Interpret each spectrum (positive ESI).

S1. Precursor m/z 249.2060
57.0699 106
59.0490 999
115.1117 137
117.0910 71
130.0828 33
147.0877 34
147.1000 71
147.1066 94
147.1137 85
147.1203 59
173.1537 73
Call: C13H29O4+; most likely C13H28O4 as [M+H]+. No structure assigned. Likely class: Organooxygen compounds. Confidence 0.97. RT = 556 s.
Possible structures for C13H28O4 [M+H]+ (probability): Tri(propylene glycol) butyl ether, CCCCOCC(C)OCC(C)OCC(C)O 11%; 2-[2-(2-butoxypropoxy)propoxy]propan-1-ol, CCCCOC(C)COC(C)COC(C)CO 4%; 3-[3-(3-butoxypropoxy)propoxy]propan-1-ol, CCCCOCCCOCCCOCCCO 3%; not listed 82%
Peak formulas, by exact mass: m/z 57.0699 C4H9+; m/z 59.0490 C3H7O+; m/z 115.1117 C7H15O+; m/z 117.0910 C6H13O2+; m/z 173.1537 C10H21O2+

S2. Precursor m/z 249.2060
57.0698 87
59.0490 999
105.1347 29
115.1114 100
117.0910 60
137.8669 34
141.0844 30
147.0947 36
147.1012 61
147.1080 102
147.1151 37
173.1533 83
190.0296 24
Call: C13H29O4+; most likely C13H28O4 as [M+H]+. No structure assigned. Likely class: Organooxygen compounds. Confidence 0.97. RT = 560 s.
Possible structures for C13H28O4 [M+H]+ (probability): Tri(propylene glycol) butyl ether, CCCCOCC(C)OCC(C)OCC(C)O 11%; 2-[2-(2-butoxypropoxy)propoxy]propan-1-ol, CCCCOC(C)COC(C)COC(C)CO 4%; 3-[3-(3-butoxypropoxy)propoxy]propan-1-ol, CCCCOCCCOCCCOCCCO 3%; not listed 82%
Peak formulas, by exact mass: m/z 57.0698 C4H9+; m/z 59.0490 C3H7O+; m/z 115.1114 C7H15O+; m/z 117.0910 C6H13O2+; m/z 147.1012 C7H15O3+; m/z 173.1533 C10H21O2+

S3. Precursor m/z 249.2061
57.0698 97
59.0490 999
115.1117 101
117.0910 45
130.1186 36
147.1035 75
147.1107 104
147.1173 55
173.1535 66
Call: C13H29O4+; most likely C13H28O4 as [M+H]+. No structure assigned. Likely class: Organooxygen compounds. Confidence 0.98. RT = 567 s.
Possible structures for C13H28O4 [M+H]+ (probability): Tri(propylene glycol) butyl ether, CCCCOCC(C)OCC(C)OCC(C)O 11%; 2-[2-(2-butoxypropoxy)propoxy]propan-1-ol, CCCCOC(C)COC(C)COC(C)CO 4%; 3-[3-(3-butoxypropoxy)propoxy]propan-1-ol, CCCCOCCCOCCCOCCCO 3%; not listed 82%
Peak formulas, by exact mass: m/z 57.0698 C4H9+; m/z 59.0490 C3H7O+; m/z 115.1117 C7H15O+; m/z 117.0910 C6H13O2+; m/z 147.1173 C11H15+; m/z 173.1535 C10H21O2+

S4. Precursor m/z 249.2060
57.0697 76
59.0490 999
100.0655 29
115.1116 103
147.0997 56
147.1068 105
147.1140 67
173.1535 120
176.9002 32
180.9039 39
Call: C13H29O4+; most likely C13H28O4 as [M+H]+. No structure assigned. Likely class: Organooxygen compounds. Confidence 0.97. RT = 574 s.
Possible structures for C13H28O4 [M+H]+ (probability): Tri(propylene glycol) butyl ether, CCCCOCC(C)OCC(C)OCC(C)O 11%; 2-[2-(2-butoxypropoxy)propoxy]propan-1-ol, CCCCOC(C)COC(C)COC(C)CO 4%; 3-[3-(3-butoxypropoxy)propoxy]propan-1-ol, CCCCOCCCOCCCOCCCO 3%; not listed 82%
Peak formulas, by exact mass: m/z 57.0697 C4H9+; m/z 59.0490 C3H7O+; m/z 115.1116 C7H15O+; m/z 173.1535 C10H21O2+

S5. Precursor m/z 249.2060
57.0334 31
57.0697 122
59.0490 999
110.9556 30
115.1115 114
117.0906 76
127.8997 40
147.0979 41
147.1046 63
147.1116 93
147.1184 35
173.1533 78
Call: C13H29O4+; most likely C13H28O4 as [M+H]+. No structure assigned. Likely class: Organooxygen compounds. Confidence 0.98. RT = 584 s.
Possible structures for C13H28O4 [M+H]+ (probability): Tri(propylene glycol) butyl ether, CCCCOCC(C)OCC(C)OCC(C)O 11%; 2-[2-(2-butoxypropoxy)propoxy]propan-1-ol, CCCCOC(C)COC(C)COC(C)CO 4%; 3-[3-(3-butoxypropoxy)propoxy]propan-1-ol, CCCCOCCCOCCCOCCCO 3%; not listed 82%
Peak formulas, by exact mass: m/z 57.0697 C4H9+; m/z 59.0490 C3H7O+; m/z 115.1115 C7H15O+; m/z 117.0906 C6H13O2+; m/z 173.1533 C10H21O2+

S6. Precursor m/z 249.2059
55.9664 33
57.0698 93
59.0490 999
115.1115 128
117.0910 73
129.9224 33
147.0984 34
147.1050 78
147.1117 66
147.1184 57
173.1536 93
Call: C13H29O4+; most likely C13H28O4 as [M+H]+. No structure assigned. Likely class: Organooxygen compounds. Confidence 0.97. RT = 612 s.
Possible structures for C13H28O4 [M+H]+ (probability): Tri(propylene glycol) butyl ether, CCCCOCC(C)OCC(C)OCC(C)O 11%; 2-[2-(2-butoxypropoxy)propoxy]propan-1-ol, CCCCOC(C)COC(C)COC(C)CO 4%; 3-[3-(3-butoxypropoxy)propoxy]propan-1-ol, CCCCOCCCOCCCOCCCO 3%; not listed 82%
Peak formulas, by exact mass: m/z 57.0698 C4H9+; m/z 59.0490 C3H7O+; m/z 115.1115 C7H15O+; m/z 117.0910 C6H13O2+; m/z 173.1536 C10H21O2+

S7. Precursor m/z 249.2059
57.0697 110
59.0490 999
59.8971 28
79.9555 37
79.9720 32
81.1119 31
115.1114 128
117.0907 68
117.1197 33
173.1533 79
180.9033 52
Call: C13H29O4+; most likely C13H28O4 as [M+H]+. No structure assigned. Likely class: Organooxygen compounds. Confidence 0.98. RT = 616 s.
Possible structures for C13H28O4 [M+H]+ (probability): Tri(propylene glycol) butyl ether, CCCCOCC(C)OCC(C)OCC(C)O 11%; 2-[2-(2-butoxypropoxy)propoxy]propan-1-ol, CCCCOC(C)COC(C)COC(C)CO 4%; 3-[3-(3-butoxypropoxy)propoxy]propan-1-ol, CCCCOCCCOCCCOCCCO 3%; not listed 82%
Peak formulas, by exact mass: m/z 57.0697 C4H9+; m/z 59.0490 C3H7O+; m/z 115.1114 C7H15O+; m/z 117.0907 C6H13O2+; m/z 173.1533 C10H21O2+

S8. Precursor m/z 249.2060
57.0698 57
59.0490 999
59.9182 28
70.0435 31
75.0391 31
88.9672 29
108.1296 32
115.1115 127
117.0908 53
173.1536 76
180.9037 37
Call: C13H29O4+; most likely C13H28O4 as [M+H]+. No structure assigned. Likely class: Organooxygen compounds. Confidence 0.98. RT = 635 s.
Possible structures for C13H28O4 [M+H]+ (probability): Tri(propylene glycol) butyl ether, CCCCOCC(C)OCC(C)OCC(C)O 11%; 2-[2-(2-butoxypropoxy)propoxy]propan-1-ol, CCCCOC(C)COC(C)COC(C)CO 4%; 3-[3-(3-butoxypropoxy)propoxy]propan-1-ol, CCCCOCCCOCCCOCCCO 3%; not listed 82%
Peak formulas, by exact mass: m/z 57.0698 C4H9+; m/z 59.0490 C3H7O+; m/z 115.1115 C7H15O+; m/z 117.0908 C6H13O2+; m/z 173.1536 C10H21O2+

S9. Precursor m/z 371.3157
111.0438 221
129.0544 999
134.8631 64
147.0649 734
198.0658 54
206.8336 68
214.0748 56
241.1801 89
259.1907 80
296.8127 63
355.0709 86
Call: C22H43O4+; most likely C22H42O4 as [M+H]+. No structure assigned. Likely class: Fatty Acyls. Confidence 0.95. RT = 639 s.
Possible structures for C22H42O4 [M+H]+ (probability): Di(2-ethylhexyl) adipate, CCCCC(CC)COC(=O)CCCCC(=O)OCC(CC)CCCC 30%; bis(2,2,4-trimethylpentyl) hexanedioate, CC(C)CC(C)(C)COC(=O)CCCCC(=O)OCC(C)(C)CC(C)C 5%; Dioctyl adipate, CCCCCCCCOC(=O)CCCCC(=O)OCCCCCCCC 4%; not listed 61%
Peak formulas, by exact mass: m/z 111.0438 C6H7O2+; m/z 129.0544 C6H9O3+; m/z 147.0649 C6H11O4+; m/z 241.1801 C14H25O3+; m/z 259.1907 C14H27O4+

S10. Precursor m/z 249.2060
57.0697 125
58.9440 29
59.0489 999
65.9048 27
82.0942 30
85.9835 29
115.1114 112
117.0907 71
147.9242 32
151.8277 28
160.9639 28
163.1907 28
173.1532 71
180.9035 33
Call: C13H29O4+; most likely C13H28O4 as [M+H]+. No structure assigned. Likely class: Organooxygen compounds. Confidence 0.98. RT = 640 s.
Possible structures for C13H28O4 [M+H]+ (probability): Tri(propylene glycol) butyl ether, CCCCOCC(C)OCC(C)OCC(C)O 11%; 2-[2-(2-butoxypropoxy)propoxy]propan-1-ol, CCCCOC(C)COC(C)COC(C)CO 4%; 3-[3-(3-butoxypropoxy)propoxy]propan-1-ol, CCCCOCCCOCCCOCCCO 3%; not listed 82%
Peak formulas, by exact mass: m/z 57.0697 C4H9+; m/z 59.0489 C3H7O+; m/z 115.1114 C7H15O+; m/z 117.0907 C6H13O2+; m/z 173.1532 C10H21O2+

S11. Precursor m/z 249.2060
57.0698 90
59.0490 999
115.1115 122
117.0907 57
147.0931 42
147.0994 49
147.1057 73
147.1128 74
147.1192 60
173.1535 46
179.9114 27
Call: C13H29O4+; most likely C13H28O4 as [M+H]+. No structure assigned. Likely class: Organooxygen compounds. Confidence 0.97. RT = 647 s.
Possible structures for C13H28O4 [M+H]+ (probability): Tri(propylene glycol) butyl ether, CCCCOCC(C)OCC(C)OCC(C)O 11%; 2-[2-(2-butoxypropoxy)propoxy]propan-1-ol, CCCCOC(C)COC(C)COC(C)CO 4%; 3-[3-(3-butoxypropoxy)propoxy]propan-1-ol, CCCCOCCCOCCCOCCCO 3%; not listed 82%
Peak formulas, by exact mass: m/z 57.0698 C4H9+; m/z 59.0490 C3H7O+; m/z 115.1115 C7H15O+; m/z 117.0907 C6H13O2+; m/z 173.1535 C10H21O2+

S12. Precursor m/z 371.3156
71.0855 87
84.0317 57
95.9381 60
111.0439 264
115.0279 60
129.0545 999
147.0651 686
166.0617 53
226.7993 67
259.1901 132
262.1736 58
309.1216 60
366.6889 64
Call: Tentative: Di(2-ethylhexyl) adipate (C22H42O4, [M+H]+), CCCCC(CC)COC(=O)CCCCC(=O)OCC(CC)CCCC, or a close isomer. Compound class: Lipids and lipid-like molecules > Fatty Acyls. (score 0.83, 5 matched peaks). RT = 658 s.
Peak formulas, by exact mass: m/z 71.0855 C5H11+; m/z 111.0439 C6H7O2+; m/z 129.0545 C6H9O3+; m/z 147.0651 C6H11O4+; m/z 259.1901 C14H27O4+

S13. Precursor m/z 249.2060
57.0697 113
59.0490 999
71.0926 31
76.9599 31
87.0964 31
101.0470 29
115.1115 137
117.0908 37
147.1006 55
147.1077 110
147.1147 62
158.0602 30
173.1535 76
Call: C13H29O4+; most likely C13H28O4 as [M+H]+. No structure assigned. Likely class: Organooxygen compounds. Confidence 0.97. RT = 665 s.
Possible structures for C13H28O4 [M+H]+ (probability): Tri(propylene glycol) butyl ether, CCCCOCC(C)OCC(C)OCC(C)O 11%; 2-[2-(2-butoxypropoxy)propoxy]propan-1-ol, CCCCOC(C)COC(C)COC(C)CO 4%; 3-[3-(3-butoxypropoxy)propoxy]propan-1-ol, CCCCOCCCOCCCOCCCO 3%; not listed 82%
Peak formulas, by exact mass: m/z 57.0697 C4H9+; m/z 59.0490 C3H7O+; m/z 115.1115 C7H15O+; m/z 147.1006 C7H15O3+; m/z 173.1535 C10H21O2+

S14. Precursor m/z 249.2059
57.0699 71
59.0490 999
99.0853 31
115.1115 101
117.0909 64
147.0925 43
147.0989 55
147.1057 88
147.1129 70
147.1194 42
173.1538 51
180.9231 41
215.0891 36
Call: C13H29O4+; most likely C13H28O4 as [M+H]+. No structure assigned. Likely class: Organooxygen compounds. Confidence 0.96. RT = 670 s.
Possible structures for C13H28O4 [M+H]+ (probability): Tri(propylene glycol) butyl ether, CCCCOCC(C)OCC(C)OCC(C)O 11%; 2-[2-(2-butoxypropoxy)propoxy]propan-1-ol, CCCCOC(C)COC(C)COC(C)CO 4%; 3-[3-(3-butoxypropoxy)propoxy]propan-1-ol, CCCCOCCCOCCCOCCCO 3%; not listed 82%
Peak formulas, by exact mass: m/z 57.0699 C4H9+; m/z 59.0490 C3H7O+; m/z 115.1115 C7H15O+; m/z 117.0909 C6H13O2+; m/z 173.1538 C10H21O2+

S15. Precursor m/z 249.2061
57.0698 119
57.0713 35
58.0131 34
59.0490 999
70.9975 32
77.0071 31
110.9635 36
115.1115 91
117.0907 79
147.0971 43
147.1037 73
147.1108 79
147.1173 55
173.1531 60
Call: C13H29O4+; most likely C13H28O4 as [M+H]+. No structure assigned. Likely class: Organooxygen compounds. Confidence 0.97. RT = 689 s.
Possible structures for C13H28O4 [M+H]+ (probability): Tri(propylene glycol) butyl ether, CCCCOCC(C)OCC(C)OCC(C)O 11%; 2-[2-(2-butoxypropoxy)propoxy]propan-1-ol, CCCCOC(C)COC(C)COC(C)CO 4%; 3-[3-(3-butoxypropoxy)propoxy]propan-1-ol, CCCCOCCCOCCCOCCCO 3%; not listed 82%
Peak formulas, by exact mass: m/z 57.0698 C4H9+; m/z 59.0490 C3H7O+; m/z 115.1115 C7H15O+; m/z 117.0907 C6H13O2+; m/z 147.1173 C11H15+; m/z 173.1531 C10H21O2+

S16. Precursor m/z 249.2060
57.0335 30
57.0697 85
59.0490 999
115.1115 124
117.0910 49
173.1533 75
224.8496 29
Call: C13H29O4+; most likely C13H28O4 as [M+H]+. No structure assigned. Likely class: Organooxygen compounds. Confidence 0.99. RT = 697 s.
Possible structures for C13H28O4 [M+H]+ (probability): Tri(propylene glycol) butyl ether, CCCCOCC(C)OCC(C)OCC(C)O 11%; 2-[2-(2-butoxypropoxy)propoxy]propan-1-ol, CCCCOC(C)COC(C)COC(C)CO 4%; 3-[3-(3-butoxypropoxy)propoxy]propan-1-ol, CCCCOCCCOCCCOCCCO 3%; not listed 82%
Peak formulas, by exact mass: m/z 57.0697 C4H9+; m/z 59.0490 C3H7O+; m/z 115.1115 C7H15O+; m/z 117.0910 C6H13O2+; m/z 173.1533 C10H21O2+

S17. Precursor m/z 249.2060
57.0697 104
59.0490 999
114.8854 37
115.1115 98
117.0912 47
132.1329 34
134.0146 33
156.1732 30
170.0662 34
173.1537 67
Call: C13H29O4+; most likely C13H28O4 as [M+H]+. No structure assigned. Likely class: Organooxygen compounds. Confidence 0.99. RT = 709 s.
Possible structures for C13H28O4 [M+H]+ (probability): Tri(propylene glycol) butyl ether, CCCCOCC(C)OCC(C)OCC(C)O 11%; 2-[2-(2-butoxypropoxy)propoxy]propan-1-ol, CCCCOC(C)COC(C)COC(C)CO 4%; 3-[3-(3-butoxypropoxy)propoxy]propan-1-ol, CCCCOCCCOCCCOCCCO 3%; not listed 82%
Peak formulas, by exact mass: m/z 57.0697 C4H9+; m/z 59.0490 C3H7O+; m/z 115.1115 C7H15O+; m/z 117.0912 C6H13O2+; m/z 173.1537 C10H21O2+

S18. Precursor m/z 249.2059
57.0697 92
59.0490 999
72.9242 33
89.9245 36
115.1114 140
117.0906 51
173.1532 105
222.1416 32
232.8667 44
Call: C13H29O4+; most likely C13H28O4 as [M+H]+. No structure assigned. Likely class: Organooxygen compounds. Confidence 0.99. RT = 717 s.
Possible structures for C13H28O4 [M+H]+ (probability): Tri(propylene glycol) butyl ether, CCCCOCC(C)OCC(C)OCC(C)O 11%; 2-[2-(2-butoxypropoxy)propoxy]propan-1-ol, CCCCOC(C)COC(C)COC(C)CO 4%; 3-[3-(3-butoxypropoxy)propoxy]propan-1-ol, CCCCOCCCOCCCOCCCO 3%; not listed 82%
Peak formulas, by exact mass: m/z 57.0697 C4H9+; m/z 59.0490 C3H7O+; m/z 115.1114 C7H15O+; m/z 117.0906 C6H13O2+; m/z 173.1532 C10H21O2+

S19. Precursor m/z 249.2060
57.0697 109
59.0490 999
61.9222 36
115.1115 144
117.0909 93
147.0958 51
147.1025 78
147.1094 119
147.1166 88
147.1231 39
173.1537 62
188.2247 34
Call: C13H29O4+; most likely C13H28O4 as [M+H]+. No structure assigned. Likely class: Organooxygen compounds. Confidence 0.96. RT = 725 s.
Possible structures for C13H28O4 [M+H]+ (probability): Tri(propylene glycol) butyl ether, CCCCOCC(C)OCC(C)OCC(C)O 11%; 2-[2-(2-butoxypropoxy)propoxy]propan-1-ol, CCCCOC(C)COC(C)COC(C)CO 4%; 3-[3-(3-butoxypropoxy)propoxy]propan-1-ol, CCCCOCCCOCCCOCCCO 3%; not listed 82%
Peak formulas, by exact mass: m/z 57.0697 C4H9+; m/z 59.0490 C3H7O+; m/z 115.1115 C7H15O+; m/z 117.0909 C6H13O2+; m/z 147.1166 C11H15+; m/z 173.1537 C10H21O2+

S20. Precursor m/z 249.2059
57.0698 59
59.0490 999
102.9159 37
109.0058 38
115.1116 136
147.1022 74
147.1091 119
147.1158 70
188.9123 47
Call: C13H29O4+; most likely C13H28O4 as [M+H]+. No structure assigned. Likely class: Organooxygen compounds. Confidence 0.96. RT = 747 s.
Possible structures for C13H28O4 [M+H]+ (probability): Tri(propylene glycol) butyl ether, CCCCOCC(C)OCC(C)OCC(C)O 11%; 2-[2-(2-butoxypropoxy)propoxy]propan-1-ol, CCCCOC(C)COC(C)COC(C)CO 4%; 3-[3-(3-butoxypropoxy)propoxy]propan-1-ol, CCCCOCCCOCCCOCCCO 3%; not listed 82%
Peak formulas, by exact mass: m/z 57.0698 C4H9+; m/z 59.0490 C3H7O+; m/z 115.1116 C7H15O+; m/z 147.1022 C7H15O3+; m/z 147.1158 C11H15+

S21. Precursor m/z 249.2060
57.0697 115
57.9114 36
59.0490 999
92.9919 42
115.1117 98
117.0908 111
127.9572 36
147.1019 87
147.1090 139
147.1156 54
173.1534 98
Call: C13H29O4+; most likely C13H28O4 as [M+H]+. No structure assigned. Likely class: Organooxygen compounds. Confidence 0.97. RT = 758 s.
Possible structures for C13H28O4 [M+H]+ (probability): Tri(propylene glycol) butyl ether, CCCCOCC(C)OCC(C)OCC(C)O 11%; 2-[2-(2-butoxypropoxy)propoxy]propan-1-ol, CCCCOC(C)COC(C)COC(C)CO 4%; 3-[3-(3-butoxypropoxy)propoxy]propan-1-ol, CCCCOCCCOCCCOCCCO 3%; not listed 82%
Peak formulas, by exact mass: m/z 57.0697 C4H9+; m/z 59.0490 C3H7O+; m/z 115.1117 C7H15O+; m/z 117.0908 C6H13O2+; m/z 147.1019 C7H15O3+; m/z 147.1156 C11H15+; m/z 173.1534 C10H21O2+

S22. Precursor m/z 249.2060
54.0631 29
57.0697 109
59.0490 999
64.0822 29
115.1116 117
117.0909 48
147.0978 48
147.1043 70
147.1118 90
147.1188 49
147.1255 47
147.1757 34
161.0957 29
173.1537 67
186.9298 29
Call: C13H29O4+; most likely C13H28O4 as [M+H]+. No structure assigned. Likely class: Organooxygen compounds. Confidence 0.96. RT = 762 s.
Possible structures for C13H28O4 [M+H]+ (probability): Tri(propylene glycol) butyl ether, CCCCOCC(C)OCC(C)OCC(C)O 11%; 2-[2-(2-butoxypropoxy)propoxy]propan-1-ol, CCCCOC(C)COC(C)COC(C)CO 4%; 3-[3-(3-butoxypropoxy)propoxy]propan-1-ol, CCCCOCCCOCCCOCCCO 3%; not listed 82%
Peak formulas, by exact mass: m/z 57.0697 C4H9+; m/z 59.0490 C3H7O+; m/z 115.1116 C7H15O+; m/z 117.0909 C6H13O2+; m/z 173.1537 C10H21O2+

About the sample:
Organism: Komagataella phaffii
Acquired on: Orbitrap ID-X
This injection: material: yeast cells; method: reverse phase, positive mode, MSn (MS3) on Orbitrap ID-X
Dataset: Komagataella phaffii lipids RP IDX
Repository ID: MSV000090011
